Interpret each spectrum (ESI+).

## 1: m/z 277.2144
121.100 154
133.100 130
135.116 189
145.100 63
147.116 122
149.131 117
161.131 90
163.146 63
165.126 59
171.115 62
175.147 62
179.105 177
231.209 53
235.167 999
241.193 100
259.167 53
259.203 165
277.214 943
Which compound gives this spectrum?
Composition C18H29O2+; not identified further. Possibly formed in the source. Confidence 1.00. Retention 9.7 min.

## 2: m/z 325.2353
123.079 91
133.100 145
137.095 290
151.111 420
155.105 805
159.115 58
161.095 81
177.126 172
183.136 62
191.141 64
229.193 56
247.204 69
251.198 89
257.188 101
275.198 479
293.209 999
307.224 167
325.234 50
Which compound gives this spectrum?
Likely formula C19H32O4 ([M+H]+, ion C19H33O4+). Confidence 0.89. Retention 9.7 min.

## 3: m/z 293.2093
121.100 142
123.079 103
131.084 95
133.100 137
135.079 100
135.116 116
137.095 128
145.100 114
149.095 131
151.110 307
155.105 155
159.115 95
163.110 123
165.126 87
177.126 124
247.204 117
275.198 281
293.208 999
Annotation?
Fragments: 275.198 C18H27O2+, 151.110 C10H15O+. Composition C18H29O3+; not identified further. Confidence 0.99. Possibly an in-source product of scan 2. Retention 9.7 min.

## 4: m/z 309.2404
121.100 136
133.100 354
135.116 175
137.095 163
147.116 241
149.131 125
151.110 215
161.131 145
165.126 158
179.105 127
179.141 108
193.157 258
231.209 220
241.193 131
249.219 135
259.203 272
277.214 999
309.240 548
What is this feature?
Composition C19H33O3+; not identified further. Likely class: Fatty Acyls. Confidence 1.00. Retention 9.7 min.

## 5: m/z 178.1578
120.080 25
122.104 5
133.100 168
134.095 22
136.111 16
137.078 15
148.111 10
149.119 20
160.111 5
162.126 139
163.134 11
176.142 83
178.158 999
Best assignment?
Composition C12H20N+; not identified further. Likely class: Benzene and substituted derivatives. Confidence 1.00. Retention 9.8 min.

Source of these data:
Listed for the study as a whole: Synechococcus, environmental samples
Mass spectrometer: Orbitrap Fusion
Study design: Interlaboratory comparison of LC-MS analysis of marine dissolved organic matter and algal extracts. Samples include an algal extract, a marine DOM sample and dilutions of the algal extract in the marine DOM matrix, measured in positive mode.
Preparation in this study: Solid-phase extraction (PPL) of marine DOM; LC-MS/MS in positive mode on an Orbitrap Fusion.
Sample: material: algal extract; method: positive mode MS2, Orbitrap Fusion
Title: DOM Interlab-LCMS 2021 - lab20
